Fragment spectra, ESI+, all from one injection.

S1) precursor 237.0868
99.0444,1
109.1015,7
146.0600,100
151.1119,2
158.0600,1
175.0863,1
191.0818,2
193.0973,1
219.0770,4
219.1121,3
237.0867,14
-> Composition C11H13N2O4+; not identified further. Confidence 0.99. tR 1.0 min.
Ranked candidates for C11H12N2O4 [M+H]+: 0.34 3-(3-hydroxy-2-oxo-2,3-dihydro-1H-indol-3-yl)-alanine, NC(CC1(O)C(=O)Nc2ccccc21)C(=O)O; 0.06 O=C(O)C(Cc1c[nH]c2ccc(O)cc12)NO; 0.04 Formylkynurenine, NC(CC(=O)c1ccccc1NC=O)C(=O)O; 0.56 something else
Peak assignments: 237.0867 = C11H13N2O4+ precursor; 219.0770 = C11H11N2O3+; 146.0600 = C9H8NO+; 109.1015 = C8H13+

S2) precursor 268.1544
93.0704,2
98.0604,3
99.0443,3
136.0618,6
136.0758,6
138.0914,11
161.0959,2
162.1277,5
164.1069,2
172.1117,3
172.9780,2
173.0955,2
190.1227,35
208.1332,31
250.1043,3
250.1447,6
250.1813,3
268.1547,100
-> C14H22NO4+; most likely C14H21NO4 as [M+H]+. No structure assigned. Confidence 0.76. tR 0.7 min.
Peak assignments: 268.1547 = C14H22NO4+ precursor; 250.1447 = C14H20NO3+; 208.1332 = C12H18NO2+; 190.1227 = C12H16NO+; 173.0955 = C12H13O+; 172.1117 = C12H14N+; 164.1069 = C10H14NO+; 162.1277 = C11H16N+; 161.0959 = C11H13O+; 138.0914 = C8H12NO+; 136.0758 = C8H10NO+; 99.0443 = C5H7O2+; 98.0604 = C5H8NO+; 93.0704 = C7H9+

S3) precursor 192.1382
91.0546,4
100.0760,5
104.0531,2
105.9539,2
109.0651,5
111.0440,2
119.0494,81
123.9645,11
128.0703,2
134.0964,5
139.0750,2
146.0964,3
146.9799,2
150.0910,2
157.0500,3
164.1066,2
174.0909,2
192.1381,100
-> Composition C12H18NO+; not identified further. Class: Benzene and substituted derivatives. Confidence 1.00. tR 1.0 min.
Peak assignments: 192.1381 = C12H18NO+ precursor; 134.0964 = C9H12N+; 119.0494 = C8H7O+; 109.0651 = C7H9O+; 100.0760 = C5H10NO+; 91.0546 = C7H7+

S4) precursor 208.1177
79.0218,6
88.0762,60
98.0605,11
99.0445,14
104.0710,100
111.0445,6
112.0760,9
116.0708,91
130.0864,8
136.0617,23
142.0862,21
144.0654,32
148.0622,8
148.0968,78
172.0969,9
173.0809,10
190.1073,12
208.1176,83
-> Composition C8H18NO5+; not identified further. Confidence 0.99. tR 0.8 min.
Peak assignments: 208.1176 = C8H18NO5+ precursor; 190.1073 = C8H16NO4+; 173.0809 = C8H13O4+; 172.0969 = C8H14NO3+; 148.0968 = C6H14NO3+; 144.0654 = C6H10NO3+; 142.0862 = C7H12NO2+; 130.0864 = C6H12NO2+; 116.0708 = C5H10NO2+; 112.0760 = C6H10NO+; 111.0445 = C6H7O2+; 104.0710 = C4H10NO2+; 99.0445 = C5H7O2+; 98.0605 = C5H8NO+; 88.0762 = C4H10NO+

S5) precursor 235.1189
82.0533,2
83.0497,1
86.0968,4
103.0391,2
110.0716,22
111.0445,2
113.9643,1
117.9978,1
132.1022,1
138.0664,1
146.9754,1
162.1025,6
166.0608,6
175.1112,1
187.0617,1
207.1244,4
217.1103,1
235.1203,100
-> Composition C11H15N4O2+; not identified further. Confidence 1.00. tR 0.9 min.
Peak assignments: 235.1203 = C11H15N4O2+ precursor; 207.1244 = C10H15N4O+; 187.0617 = C9H7N4O+; 166.0608 = C7H8N3O2+; 162.1025 = C9H12N3+; 138.0664 = C6H8N3O+; 111.0445 = C6H7O2+; 110.0716 = C5H8N3+; 86.0968 = C5H12N+; 83.0497 = C5H7O+

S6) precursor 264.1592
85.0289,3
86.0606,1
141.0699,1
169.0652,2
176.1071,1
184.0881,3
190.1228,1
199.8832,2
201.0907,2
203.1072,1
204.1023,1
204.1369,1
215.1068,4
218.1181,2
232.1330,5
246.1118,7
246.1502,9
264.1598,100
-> Composition C15H22NO3+; not identified further. Confidence 0.99. tR 0.7 min.
Peak assignments: 264.1598 = C15H22NO3+ precursor; 246.1502 = C15H20NO2+; 232.1330 = C14H18NO2+; 218.1181 = C13H16NO2+; 215.1068 = C14H15O2+; 204.1023 = C12H14NO2+; 203.1072 = C13H15O2+; 201.0907 = C13H13O2+; 190.1228 = C12H16NO+; 184.0881 = C13H12O+•; 176.1071 = C11H14NO+; 169.0652 = C12H9O+; 141.0699 = C11H9+; 86.0606 = C4H8NO+; 85.0289 = C4H5O2+

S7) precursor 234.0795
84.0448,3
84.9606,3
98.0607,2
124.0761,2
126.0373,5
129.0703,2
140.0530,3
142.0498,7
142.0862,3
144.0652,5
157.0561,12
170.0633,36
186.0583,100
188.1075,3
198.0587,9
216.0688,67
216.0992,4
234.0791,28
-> Ion formula probably C9H16NO4S+. Confidence 0.82. tR 1.0 min.
Peak assignments: 234.0791 = C9H16NO4S+ precursor; 216.0688 = C9H14NO3S+; 198.0587 = C9H12NO2S+; 186.0583 = C8H12NO2S+; 170.0633 = C8H12NOS+; 144.0652 = C6H10NO3+; 142.0498 = C6H8NO3+; 126.0373 = C6H8NS+

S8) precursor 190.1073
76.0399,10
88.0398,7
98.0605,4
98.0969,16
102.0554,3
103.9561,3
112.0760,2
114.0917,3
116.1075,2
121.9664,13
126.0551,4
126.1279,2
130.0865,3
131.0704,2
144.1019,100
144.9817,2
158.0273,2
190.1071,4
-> Composition C8H16NO4+; not identified further. Class: Carboxylic acids and derivatives. Confidence 1.00. tR 0.9 min.
Peak assignments: 190.1071 = C8H16NO4+ precursor; 144.1019 = C7H14NO2+; 126.0551 = C6H8NO2+; 98.0969 = C6H12N+; 88.0398 = C3H6NO2+; 76.0399 = C2H6NO2+

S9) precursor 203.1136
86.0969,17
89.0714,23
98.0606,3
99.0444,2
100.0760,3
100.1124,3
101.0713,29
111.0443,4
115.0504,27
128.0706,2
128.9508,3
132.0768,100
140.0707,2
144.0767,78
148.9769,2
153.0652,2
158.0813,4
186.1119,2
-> Composition C7H15N4O3+; not identified further. Confidence 0.98. tR 0.9 min.
Peak assignments: 144.0767 = C5H10N3O2+; 132.0768 = C4H10N3O2+; 115.0504 = C4H7N2O2+; 101.0713 = C4H9N2O+; 89.0714 = C3H9N2O+; 86.0969 = C5H12N+

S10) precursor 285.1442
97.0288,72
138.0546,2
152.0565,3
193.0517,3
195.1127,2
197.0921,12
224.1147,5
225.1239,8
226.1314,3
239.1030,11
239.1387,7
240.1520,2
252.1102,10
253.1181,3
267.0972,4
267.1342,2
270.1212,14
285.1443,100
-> C13H21N2O5+; most likely C13H20N2O5 as [M+H]+. No structure assigned. Confidence 0.94. tR 0.9 min.
Ranked candidates for C13H20N2O5 [M+H]+: 0.30 Palythene, CC=CNC1=C(OC)C(=NCC(=O)O)CC(O)(CO)C1; 0.70 something else
Peak assignments: 285.1443 = C13H21N2O5+ precursor; 270.1212 = C12H18N2O5+•; 252.1102 = C12H16N2O4+•; 239.1387 = C12H19N2O3+; 239.1030 = C11H15N2O4+; 225.1239 = C11H17N2O3+; 197.0921 = C9H13N2O3+; 97.0288 = C5H5O2+

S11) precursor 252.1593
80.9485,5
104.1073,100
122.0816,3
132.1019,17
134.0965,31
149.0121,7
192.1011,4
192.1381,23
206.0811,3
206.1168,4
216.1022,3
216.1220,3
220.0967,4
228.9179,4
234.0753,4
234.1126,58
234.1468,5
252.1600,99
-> Composition C14H22NO3+; not identified further. Confidence 0.96. tR 0.7 min.
Peak assignments: 252.1600 = C14H22NO3+ precursor; 192.1381 = C12H18NO+; 134.0965 = C9H12N+; 132.1019 = C6H14NO2+; 104.1073 = C5H14NO+

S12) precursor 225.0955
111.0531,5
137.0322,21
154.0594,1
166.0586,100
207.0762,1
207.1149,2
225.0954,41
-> C7H14N4NaO3+; most likely C7H14N4O3 as [M+Na]+. No structure assigned. Confidence 0.96. tR 0.9 min.
Peak assignments: 225.0954 = C7H14N4NaO3+ precursor; 166.0586 = C5H9N3NaO2+; 137.0322 = C4H6N2NaO2+; 111.0531 = C3H8N2NaO+

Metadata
Source given for the study: environmental samples
Instrument: Q Exactive
Depth (m): 14
Method: C18 reverse phase, Q Exactive
Material: seawater dissolved organic matter
Extract: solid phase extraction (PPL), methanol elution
Setting: nearshore
Project: DOM samples from Aruba 2019
Repository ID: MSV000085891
